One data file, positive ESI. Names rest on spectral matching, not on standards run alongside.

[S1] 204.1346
88.0759, 22 "C4H10NO+"
88.0871, 13
99.0442, 7
117.0548, 37 "C5H9O3+"
134.0813, 250 "C5H12NO3+"
158.1290, 349 "C7H16N3O+"
173.0923, 31 "C7H13N2O3+"
204.1346, 999 "C8H18N3O3+ (precursor)"
Assignment: Likely formula C8H17N3O3 ([M+H]+, ion C8H18N3O3+). Estimated probability 0.96. Retention 0.6 min.
Structure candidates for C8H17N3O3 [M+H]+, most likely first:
  CN=C(NC)NCCCC(O)C(=O)O (in silico) (22%)
  other (78%)

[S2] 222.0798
82.0654, 24
87.0265, 38
88.0395, 298 "C3H6NO2+"
102.0551, 76 "C4H8NO2+"
110.0602, 55 "C6H8NO+"
114.0550, 34
128.0708, 480 "C6H10NO2+"
130.0688, 39
133.0320, 437 "C5H9O2S+"
158.0635, 31
162.0586, 228 "C6H12NO2S+"
176.0742, 999 "C7H14NO2S+"
222.0798, 335 "C8H16NO4S+ (precursor)"
Assignment: Likely formula C8H15NO4S ([M+H]+, ion C8H16NO4S+). Class: Carboxylic acids and derivatives. Estimated probability 1.00. Retention 0.6 min.
Structure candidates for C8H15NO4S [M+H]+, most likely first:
  2-(1-carboxyethylamino)-4-methylsulfanylbutanoic acid, CSCCC(NC(C)C(=O)O)C(=O)O (50%)
  other (50%)

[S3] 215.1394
100.0758, 53 "C5H10NO+"
116.0708, 418 "C5H10NO2+"
169.1338, 31
198.1127, 999 "C10H16NO3+"
215.1394, 521 "C10H19N2O3+ (precursor)"
Assignment: Ion formula C10H19N2O3+; adduct and structure open. Class: Carboxylic acids and derivatives. May be an in-source fragment. Estimated probability 1.00. Retention 0.7 min.

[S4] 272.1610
84.0811, 31
98.0604, 36
100.0757, 109 "C5H10NO+"
112.0760, 37
112.1120, 32
116.0708, 475 "C5H10NO2+"
127.0867, 48 "C6H11N2O+"
129.1020, 34
133.0320, 28
139.0865, 41 "C7H11N2O+"
140.0707, 53 "C7H10NO2+"
157.0977, 102 "C7H13N2O2+"
158.0814, 52 "C7H12NO3+"
173.0924, 999 "C7H13N2O3+"
175.1195, 32
254.1033, 38
255.1345, 333 "C12H19N2O4+"
272.1607, 363 "C12H22N3O4+ (precursor)"
Assignment: Likely formula C12H21N3O4 ([M+H]+, ion C12H22N3O4+). Class: Carboxylic acids and derivatives. Estimated probability 0.99. Retention 0.7 min.

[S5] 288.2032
84.0810, 60 "C5H10N+"
86.0967, 293 "C5H12N+"
89.0421, 24
100.0756, 51
112.0874, 38 "C5H10N3+"
114.0913, 34
116.0705, 144 "C5H10NO2+"
129.1022, 31 "C6H13N2O+"
130.0863, 31 "C6H12NO2+"
130.0974, 41 "C5H12N3O+"
147.1127, 45 "C6H15N2O2+"
152.0712, 37
156.1135, 86 "C7H14N3O+"
158.0929, 91 "C6H12N3O2+"
175.1193, 482 "C6H15N4O2+"
187.1444, 30
229.1555, 33 "C11H21N2O3+"
253.1666, 36 "C12H21N4O2+"
264.8737, 26
270.1940, 36
271.1772, 82 "C12H23N4O3+"
288.2036, 999 "C12H26N5O3+ (precursor)"
Assignment: Formula C12H25N5O3, ion [M+H]+. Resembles isoleucylarginine (CCC(C)C(N)C(=O)NC(CCCN=C(N)N)C(=O)O) but not peak for peak; possibly an isomer. Class: Carboxylic acids and derivatives. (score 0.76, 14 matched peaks). Retention 0.7 min.

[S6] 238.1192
81.0450, 63 "C4H5N2+"
95.0606, 30
116.0708, 173 "C5H10NO2+"
123.0555, 999 "C6H7N2O+"
141.0661, 100 "C6H9N2O2+"
238.1197, 283 "C11H16N3O3+ (precursor)"
Assignment: Likely formula C11H15N3O3 ([M+H]+, ion C11H16N3O3+). Class: Carboxylic acids and derivatives. Estimated probability 0.99. Retention 0.8 min.
Structure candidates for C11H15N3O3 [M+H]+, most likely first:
  O=C(O)C1CCCN1C(=O)CCc1c[nH]cn1 (in silico) (21%)
  other (79%)

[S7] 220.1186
85.0650, 76 "C5H9O+"
86.0966, 41 "C5H12N+"
90.0551, 999 "C3H8NO2+"
95.0493, 31 "C6H7O+"
98.0239, 92 "C4H4NO2+"
103.0754, 67 "C5H11O2+ (piece *C(O)C(C)(C)CO)"
116.0344, 148 "C4H6NO3+ (piece *C(=O)NCCC(=O)O)"
124.0760, 135 "C7H10NO+"
142.0864, 80 "C7H12NO2+"
160.0971, 29 "C7H14NO3+ (piece *CNC(=O)C(O)C(C)(C)CO)"
166.0867, 38 "C9H12NO2+"
174.1131, 33 "C8H16NO3+"
184.0971, 297 "C9H14NO3+"
202.1076, 393 "C9H16NO4+"
220.1183, 420 "C9H18NO5+ (precursor)"
Assignment: [M+H]+, C9H17NO5, N(CCC(=O)O)C(=O)C(O)C(C)(C)CO, pantothenic acid [level 2]. Class: Organic oxygen compounds > Organooxygen compounds. Retention 1.0 min.

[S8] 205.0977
118.0653, 74 "C8H8N+"
132.0810, 41 "C9H10N+"
144.0810, 110 "C10H10N+"
146.0602, 683 "C9H8NO+"
159.0920, 72 "C10H11N2+"
170.0603, 35 "C11H8NO+"
188.0709, 999 "C11H10NO2+"
Assignment: Putatively Tryptophan (C11H12N2O2, [M+H]+): NC(Cc1c[nH]c2ccccc12)C(=O)O The spectrum does not separate it from O=C(O)CNCc1c[nH]c2ccccc12. Compound class: Indoles and derivatives. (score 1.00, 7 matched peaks). Retention 2.0 min.

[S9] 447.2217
84.0809, 6
86.0967, 30 "C5H12N+"
116.0710, 18 "C5H10NO2+"
120.0806, 10
138.0528, 65 "C5H9NNaO2+"
140.0319, 28 "C4H7NNaO3+"
191.1150, 6
195.1130, 12 "C10H15N2O2+"
201.1229, 9
207.1107, 62 "C9H16N2NaO2+"
215.1389, 6
235.1056, 70 "C10H16N2NaO3+"
253.1163, 137 "C10H18N2NaO4+"
323.1860, 19
332.1591, 12
334.1740, 11
350.1693, 300 "C15H25N3NaO5+"
403.2345, 7
419.2277, 16 "C19H32N4NaO5+"
447.2213, 999 "C20H32N4NaO6+ (precursor)"
Assignment: Likely formula C20H32N4O6 ([M+Na]+, ion C20H32N4NaO6+). Class: Polypeptides. Estimated probability 0.97. Retention 2.1 min.

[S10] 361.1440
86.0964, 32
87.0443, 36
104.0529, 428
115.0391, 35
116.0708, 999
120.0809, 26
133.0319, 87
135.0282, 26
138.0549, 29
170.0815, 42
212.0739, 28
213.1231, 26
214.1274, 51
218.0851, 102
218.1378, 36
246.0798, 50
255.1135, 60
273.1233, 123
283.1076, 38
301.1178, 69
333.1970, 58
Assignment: Unassigned. Retention 2.3 min.

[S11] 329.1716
86.0967, 187 "C5H12N+"
116.0708, 999 "C5H10NO2+"
168.1025, 33
186.1128, 204 "C9H16NO3+"
214.1078, 22
Assignment: Likely formula C15H24N2O6 ([M+H]+, ion C15H25N2O6+). Class: Carboxylic acids and derivatives. Estimated probability 1.00. Retention 2.3 min.
Structure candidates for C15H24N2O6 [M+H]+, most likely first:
  CCC(C)C(NC(=O)CCC(=O)O)C(=O)N1CCCC1C(=O)O (in silico) (16%)
  CC(C)CC(NC(=O)CC(O)C=O)C(=O)N1CCCC1C(=O)O (5%)
  other (79%)

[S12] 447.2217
86.0966, 27 "C5H12N+"
116.0707, 7
120.0811, 23 "C8H10N+"
138.0527, 53 "C5H9NNaO2+"
140.0321, 29 "C4H7NNaO3+"
159.0914, 7
191.1158, 7
205.0473, 7
207.1111, 64 "C9H16N2NaO2+"
235.1055, 66 "C10H16N2NaO3+"
253.1163, 132 "C10H18N2NaO4+"
254.0488, 8
332.1580, 10
334.1755, 16
350.1694, 316 "C15H25N3NaO5+"
419.2268, 15 "C19H32N4NaO5+"
447.2219, 999 "C20H32N4NaO6+ (precursor)"
Assignment: Likely formula C20H32N4O6 ([M+Na]+, ion C20H32N4NaO6+). Class: Polypeptides. Estimated probability 0.97. Retention 2.3 min.

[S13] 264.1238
107.0494, 341 "C7H7O+"
116.0708, 999 "C5H10NO2+"
218.1179, 91 "C13H16NO2+"
264.1237, 225 "C14H18NO4+ (precursor)"
Assignment: Likely formula C14H17NO4 ([M+H]+, ion C14H18NO4+). Class: Carboxylic acids and derivatives. Estimated probability 1.00. Retention 2.3 min.
Structure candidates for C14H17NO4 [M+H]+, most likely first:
  O=C(O)C1CCCN1C(=O)CCc1ccc(O)cc1 (in silico) (21%)
  other (79%)

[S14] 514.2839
95.0858, 37
126.0221, 726 "C2H8NO3S+"
131.0856, 25
143.0862, 24
155.0858, 28
157.1019, 28
159.1175, 32
197.1326, 25
199.1488, 24
208.0641, 637 "C7H14NO4S+"
209.1331, 92 "C16H17+"
211.1485, 140 "C16H19+"
223.1487, 32
225.1642, 71 "C17H21+"
227.1444, 38
235.1485, 49 "C18H19+"
241.1590, 26
252.1871, 55
253.1589, 112 "C18H21O+"
261.1643, 125 "C20H21+"
267.1756, 39
270.1987, 64
279.1749, 30
317.2271, 140 "C24H29+"
335.2375, 999 "C24H31O+"
353.2479, 94 "C24H33O2+"
460.2522, 269 "C26H38NO4S+"
478.2638, 140 "C26H40NO5S+"
Assignment: Ion formula C26H44NO7S+; adduct and structure open. Class: Steroids and steroid derivatives. Estimated probability 1.00. Retention 2.4 min.

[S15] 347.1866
93.0700, 12 "C7H9+"
95.0859, 16 "C7H11+"
107.0855, 19 "C8H11+"
111.0814, 11 "C7H11O+"
119.0858, 23 "C9H11+"
121.0650, 36 "C8H9O+"
131.0858, 13 "C10H11+"
133.1014, 31 "C10H13+"
135.0805, 13 "C9H11O+"
145.0650, 120 "C10H9O+"
159.0810, 20 "C11H11O+"
163.0756, 169 "C10H11O2+"
173.0962, 12 "C12H13O+"
177.0913, 27 "C11H13O2+"
183.1174, 14 "C14H15+"
185.0975, 19
214.0901, 28
223.1118, 16
223.1480, 21 "C17H19+"
225.1276, 39 "C16H17O+"
241.1593, 24 "C17H21O+"
265.1593, 45 "C19H21O+"
271.1315, 12
283.1700, 43 "C19H23O2+"
301.1811, 15 "C19H25O3+"
311.1646, 29 "C20H23O3+"
329.1763, 138 "C20H25O4+"
347.1862, 999 "C20H27O5+ (precursor)"
Assignment: Ion formula C20H27O5+; adduct and structure open. Estimated probability 0.99. Retention 2.4 min.

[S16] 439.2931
86.0966, 676 "C5H12N+"
98.0602, 80 "C5H8NO+"
116.0708, 166 "C5H10NO2+"
126.0551, 50 "C6H8NO2+"
167.9231, 20
180.1014, 25
183.1494, 758 "C10H19N2O+"
211.1444, 999 "C11H19N2O2+"
229.1550, 268 "C11H21N2O3+"
255.1713, 52 "C13H23N2O3+"
308.1971, 47 "C16H26N3O3+"
324.2284, 476 "C17H30N3O3+"
326.2087, 234 "C16H28N3O4+"
439.2916, 164 "C22H39N4O5+ (precursor)"
Assignment: Likely formula C22H38N4O5 ([M+H]+, ion C22H39N4O5+). Class: Polypeptides. Estimated probability 1.00. Retention 2.4 min.
Structure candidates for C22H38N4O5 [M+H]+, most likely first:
  CC(C)CC(N)C(=O)N1CCCC1C(=O)NC(CC(C)C)C(=O)N1CCCC1C(=O)O (in silico) (7%)
  CCC(C)C(N)C(=O)N1CCCC1C(=O)NC(CC(C)C)C(=O)N1CCCC1C(=O)O (in silico) (4%)
  CCC(C)C(NC(=O)C1CCCN1C(=O)C(N)CC(C)C)C(=O)N1CCCC1C(=O)O (in silico) (3%)
  other (86%)

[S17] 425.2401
116.0708, 102 "C5H10NO2+"
168.1385, 556 "C10H18NO+"
180.1022, 135 "C10H14NO2+"
181.1059, 124
196.0607, 224 "C9H10NO4+"
196.1335, 999 "C11H18NO2+"
212.1031, 32
303.1695, 21
304.1734, 87
310.1767, 167 "C15H24N3O4+"
311.1611, 22
408.2139, 115 "C20H30N3O6+"
Assignment: Ion formula probably C20H33N4O6+. Estimated probability 0.78. Retention 2.4 min.

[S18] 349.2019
81.0705, 36
95.0860, 76 "C7H11+"
119.0861, 23
133.1015, 24
135.0806, 23
139.0760, 35
143.0855, 28
155.0867, 23
157.1015, 32
161.0977, 29
169.1016, 43 "C13H13+"
175.1122, 26
187.1120, 27
215.1815, 53
225.1638, 220 "C17H21+"
227.1441, 26
233.1192, 35
243.1749, 449 "C17H23O+"
249.1652, 28
252.1216, 31
267.1766, 71
271.1710, 87
285.1863, 82 "C19H25O2+"
289.1804, 999 "C18H25O3+"
303.1982, 36
313.1804, 30
331.1921, 87 "C20H27O4+"
349.2030, 368 "C20H29O5+ (precursor)"
Assignment: Ion formula C20H29O5+; adduct and structure open. Estimated probability 1.00. Retention 2.5 min.

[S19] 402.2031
112.0759, 723 "C6H10NO+"
116.0708, 223 "C5H10NO2+"
140.0708, 999 "C7H10NO2+"
259.1447, 86 "C15H19N2O2+"
287.1393, 88 "C16H19N2O3+"
Assignment: Likely formula C21H27N3O5 ([M+H]+, ion C21H28N3O5+). Class: Polypeptides. Estimated probability 1.00. Retention 2.5 min.
Structure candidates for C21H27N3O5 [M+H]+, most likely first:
  CC(=O)N1CCCC1C(=O)NC(Cc1ccccc1)C(=O)N1CCCC1C(=O)O (in silico) (20%)
  other (80%)

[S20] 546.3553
83.0607, 24
95.0605, 15
110.0715, 713 "C5H8N3+"
126.0214, 19
156.0771, 727 "C6H10N3O2+"
244.0599, 19
422.1472, 42
492.3206, 18
510.3331, 64 "C30H44N3O4+"
528.3431, 98 "C30H46N3O5+"
546.3546, 999 "C30H48N3O6+ (precursor)"
Assignment: Likely formula C30H47N3O6 ([M+H]+, ion C30H48N3O6+). Class: Steroids and steroid derivatives. Estimated probability 1.00. Retention 2.6 min.
Structure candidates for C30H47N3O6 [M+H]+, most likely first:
  His-CA, CC(CCC(=O)NC(Cc1cnc[nH]1)C(=O)O)C1CCC2C3C(O)CC4CC(O)CCC4(C)C3CC(O)C12C (14%)
  His-bMCA, CC(CCC(=O)NC(Cc1cnc[nH]1)C(=O)O)C1CCC2C3C(O)C(O)C4CC(O)CCC4(C)C3CCC12C (in silico) (8%)
  other (78%)

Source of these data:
Sample origin: Mus musculus
Instrument: Q Exactive
Study design: Fecal metabolomics of mice in four groups combining bile salt hydrolase status (BSH+ or BSH-) with air or intermittent hypoxia exposure. The study asks how hypoxia and bile salt hydrolase activity change the fecal bile acid and metabolite profile.
Material: feces
Study: IHCair BSH mouse fecal QE
